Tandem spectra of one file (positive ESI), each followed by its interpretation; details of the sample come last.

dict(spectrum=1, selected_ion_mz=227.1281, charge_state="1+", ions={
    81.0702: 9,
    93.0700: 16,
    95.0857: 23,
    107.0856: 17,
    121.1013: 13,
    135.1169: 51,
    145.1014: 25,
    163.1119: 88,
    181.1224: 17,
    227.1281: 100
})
Ion formula C12H19O4+; adduct and structure open. Estimated probability 1.00. Eluted at 401 s.
Peaks:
- m/z 81.0702 C6H9+ loss of C6H10O4
- m/z 93.0700 C7H9+ loss of C5H10O4
- m/z 95.0857 C7H11+ loss of C5H8O4
- m/z 107.0856 C8H11+ loss of C4H8O4
- m/z 121.1013 C9H13+ loss of C3H6O4
- m/z 135.1169 C10H15+ loss of C2H4O4
- m/z 145.1014 C11H13+ loss of CH6O4
- m/z 163.1119 C11H15O+ loss of CH2O2 + H2O
- m/z 181.1224 C11H17O2+ loss of CH2O2
- m/z 227.1281 C12H19O4+ precursor

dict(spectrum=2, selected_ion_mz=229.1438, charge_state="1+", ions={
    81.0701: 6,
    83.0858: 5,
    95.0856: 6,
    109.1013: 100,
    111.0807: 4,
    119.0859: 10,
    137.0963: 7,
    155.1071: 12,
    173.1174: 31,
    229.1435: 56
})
C12H21O4+; most likely C12H20O4 as [M+H]+. No structure assigned. Estimated probability 0.92. Eluted at 399 s.
Peaks:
- m/z 81.0701 C6H9+ loss of C6H12O4
- m/z 83.0858 C6H11+ loss of C6H10O4
- m/z 95.0856 C7H11+ loss of C5H10O4
- m/z 109.1013 C8H13+ loss of C4H8O4
- m/z 111.0807 C7H11O+ loss of C5H10O3
- m/z 119.0859 C9H11+ loss of C3H10O4
- m/z 137.0963 C9H13O+ loss of C3H8O3
- m/z 155.1071 C9H15O2+ loss of C3H6O2
- m/z 173.1174 C9H17O3+ loss of C3H4O
- m/z 229.1435 C12H21O4+ precursor

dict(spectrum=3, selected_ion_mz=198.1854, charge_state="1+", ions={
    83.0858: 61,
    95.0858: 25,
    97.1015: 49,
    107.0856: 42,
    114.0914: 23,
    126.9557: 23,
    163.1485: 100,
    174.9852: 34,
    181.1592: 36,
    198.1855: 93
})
Ion formula C12H24NO+; adduct and structure open. Estimated probability 1.00. Eluted at 409 s.
Peaks:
- m/z 83.0858 C6H11+ loss of C6H13NO
- m/z 95.0858 C7H11+ loss of C5H13NO
- m/z 97.1015 C7H13+ loss of C5H11NO
- m/z 107.0856 C8H11+ loss of C4H13NO
- m/z 114.0914 C6H12NO+ loss of C6H12
- m/z 163.1485 C12H19+ loss of H2O + NH3
- m/z 181.1592 C12H21O+ loss of NH3
- m/z 198.1855 C12H24NO+ precursor

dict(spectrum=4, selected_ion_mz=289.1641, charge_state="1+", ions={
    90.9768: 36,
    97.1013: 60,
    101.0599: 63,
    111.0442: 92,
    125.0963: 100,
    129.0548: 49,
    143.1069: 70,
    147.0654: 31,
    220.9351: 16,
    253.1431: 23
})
Ion formula C14H25O6+; adduct and structure open. Estimated probability 0.99. Eluted at 430 s.
Peaks:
- m/z 97.1013 C7H13+ loss of C7H12O6
- m/z 101.0599 C5H9O2+ loss of C9H16O4
- m/z 111.0442 C6H7O2+ loss of C8H18O4
- m/z 125.0963 C8H13O+ loss of C6H12O5
- m/z 129.0548 C6H9O3+ loss of C8H16O3
- m/z 143.1069 C8H15O2+ loss of C6H10O4
- m/z 147.0654 C6H11O4+ loss of C8H14O2
- m/z 253.1431 C14H21O4+ loss of 2 H2O

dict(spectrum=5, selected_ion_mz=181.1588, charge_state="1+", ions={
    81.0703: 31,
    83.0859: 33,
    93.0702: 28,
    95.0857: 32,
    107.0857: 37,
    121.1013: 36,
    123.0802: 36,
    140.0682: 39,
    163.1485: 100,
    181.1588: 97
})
Ion formula C12H21O+; adduct and structure open. Estimated probability 1.00. Eluted at 410 s.
Peaks:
- m/z 81.0703 C6H9+ loss of C6H12O
- m/z 83.0859 C6H11+ loss of C6H10O
- m/z 93.0702 C7H9+ loss of C5H12O
- m/z 95.0857 C7H11+ loss of C5H10O
- m/z 107.0857 C8H11+ loss of C4H10O
- m/z 121.1013 C9H13+ loss of C3H8O
- m/z 123.0802 C8H11O+ loss of C4H10
- m/z 163.1485 C12H19+ loss of H2O
- m/z 181.1588 C12H21O+ precursor

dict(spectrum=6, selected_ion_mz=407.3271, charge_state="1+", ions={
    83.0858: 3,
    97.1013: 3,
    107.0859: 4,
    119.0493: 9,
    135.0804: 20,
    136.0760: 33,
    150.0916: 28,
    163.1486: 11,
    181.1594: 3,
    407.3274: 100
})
Formula only (level 4): C24H42N2O3, [M+H]+. Eluted at 452 s.
Peaks:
- m/z 83.0858 C6H11+
- m/z 97.1013 C7H13+
- m/z 107.0859 C8H11+
- m/z 119.0493 C8H7O+
- m/z 135.0804 C9H11O+
- m/z 136.0760 C8H10NO+
- m/z 150.0916 C9H12NO+
- m/z 163.1486 C12H19+
- m/z 181.1594 C12H21O+
- m/z 407.3274 C24H43N2O3+ precursor

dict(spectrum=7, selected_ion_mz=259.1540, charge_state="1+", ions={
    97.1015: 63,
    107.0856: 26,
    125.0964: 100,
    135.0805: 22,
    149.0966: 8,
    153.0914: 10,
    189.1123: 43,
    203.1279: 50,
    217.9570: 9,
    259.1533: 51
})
Ion formula C13H23O5+; adduct and structure open. Estimated probability 1.00. Eluted at 389 s.
Peaks:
- m/z 97.1015 C7H13+ loss of C6H10O5
- m/z 107.0856 C8H11+ loss of C5H12O5
- m/z 125.0964 C8H13O+ loss of C5H10O4
- m/z 135.0805 C9H11O+ loss of C4H12O4
- m/z 149.0966 C10H13O+ loss of C3H10O4
- m/z 153.0914 C9H13O2+ loss of C4H10O3
- m/z 189.1123 C9H17O4+ loss of C4H6O
- m/z 203.1279 C10H19O4+ loss of C3H4O
- m/z 259.1533 C13H23O5+ precursor

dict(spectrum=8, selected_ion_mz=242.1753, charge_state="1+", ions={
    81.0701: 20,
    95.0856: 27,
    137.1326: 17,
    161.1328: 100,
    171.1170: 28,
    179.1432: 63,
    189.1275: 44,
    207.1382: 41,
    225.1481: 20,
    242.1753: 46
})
Ion formula C13H24NO3+; adduct and structure open. Estimated probability 0.99. Eluted at 388 s.
Peaks:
- m/z 81.0701 C6H9+ loss of C7H15NO3
- m/z 95.0856 C7H11+ loss of C6H13NO3
- m/z 137.1326 C10H17+ loss of C3H7NO3
- m/z 161.1328 C12H17+ loss of CH7NO3
- m/z 171.1170 C13H15+ loss of H9NO3
- m/z 179.1432 C12H19O+ loss of CH5NO2
- m/z 189.1275 C13H17O+ loss of 2 H2O + NH3
- m/z 207.1382 C13H19O2+ loss of H2O + NH3
- m/z 225.1481 C13H21O3+ loss of NH3
- m/z 242.1753 C13H24NO3+ precursor

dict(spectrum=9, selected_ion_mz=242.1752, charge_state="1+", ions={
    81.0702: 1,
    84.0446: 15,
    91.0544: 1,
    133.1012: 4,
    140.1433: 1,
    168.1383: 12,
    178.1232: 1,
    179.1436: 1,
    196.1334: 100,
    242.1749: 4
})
C13H24NO3+; most likely C13H23NO3 as [M+H]+. No structure assigned. Estimated probability 0.85. Eluted at 429 s.
Peaks:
- m/z 84.0446 C4H6NO+ loss of C9H18O2
- m/z 168.1383 C10H18NO+ loss of C3H6O2
- m/z 196.1334 C11H18NO2+ loss of C2H6O
- m/z 242.1749 C13H24NO3+ precursor

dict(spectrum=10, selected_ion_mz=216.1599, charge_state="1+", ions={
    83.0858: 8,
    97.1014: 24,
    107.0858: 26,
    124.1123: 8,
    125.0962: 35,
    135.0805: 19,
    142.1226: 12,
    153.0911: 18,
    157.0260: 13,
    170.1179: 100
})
C11H22NO3+; most likely C11H21NO3 as [M+H]+. No structure assigned. Likely class: Fatty Acyls. Estimated probability 0.96. Eluted at 391 s.
Candidates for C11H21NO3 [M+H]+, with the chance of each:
- ethyl 9-amino-9-oxononanoate, CCOC(=O)CCCCCCCC(N)=O 0.24
- other 0.76
Peaks:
- m/z 83.0858 C6H11+ loss of C5H11NO3
- m/z 97.1014 C7H13+ loss of C4H9NO3
- m/z 107.0858 C8H11+ loss of C3H11NO3
- m/z 124.1123 C8H14N+ loss of C3H8O3
- m/z 125.0962 C8H13O+ loss of C3H9NO2
- m/z 135.0805 C9H11O+ loss of C2H11NO2
- m/z 142.1226 C8H16NO+ loss of C3H6O2
- m/z 153.0911 C9H13O2+ loss of C2H9NO
- m/z 170.1179 C9H16NO2+ loss of C2H6O

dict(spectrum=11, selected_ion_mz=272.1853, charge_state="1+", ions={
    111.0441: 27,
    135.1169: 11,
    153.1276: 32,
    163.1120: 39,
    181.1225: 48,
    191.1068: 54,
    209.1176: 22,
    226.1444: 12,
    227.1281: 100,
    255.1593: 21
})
Ion formula C14H26NO4+; adduct and structure open. Estimated probability 0.98. Eluted at 440 s.
Peaks:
- m/z 111.0441 C6H7O2+ loss of C8H19NO2
- m/z 135.1169 C10H15+ loss of C4H11NO4
- m/z 153.1276 C10H17O+ loss of C4H9NO3
- m/z 163.1120 C11H15O+ loss of C3H11NO3
- m/z 181.1225 C11H17O2+ loss of C3H9NO2
- m/z 191.1068 C12H15O2+ loss of C2H11NO2
- m/z 209.1176 C12H17O3+ loss of C2H9NO
- m/z 226.1444 C12H20NO3+ loss of C2H6O
- m/z 227.1281 C12H19O4+ loss of C2H7N
- m/z 255.1593 C14H23O4+ loss of NH3

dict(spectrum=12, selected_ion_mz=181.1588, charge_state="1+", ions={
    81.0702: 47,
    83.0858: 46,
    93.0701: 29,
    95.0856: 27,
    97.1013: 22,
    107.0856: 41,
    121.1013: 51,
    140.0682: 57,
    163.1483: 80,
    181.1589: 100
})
Ion formula C12H21O+; adduct and structure open. Estimated probability 1.00. Eluted at 447 s.
Peaks:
- m/z 81.0702 C6H9+ loss of C6H12O
- m/z 83.0858 C6H11+ loss of C6H10O
- m/z 93.0701 C7H9+ loss of C5H12O
- m/z 95.0856 C7H11+ loss of C5H10O
- m/z 97.1013 C7H13+ loss of C5H8O
- m/z 107.0856 C8H11+ loss of C4H10O
- m/z 121.1013 C9H13+ loss of C3H8O
- m/z 163.1483 C12H19+ loss of H2O
- m/z 181.1589 C12H21O+ precursor

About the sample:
MS platform: Q-Exactive
This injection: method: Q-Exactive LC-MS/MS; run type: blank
Project: DOM Scripps Pier - 02162016
MassIVE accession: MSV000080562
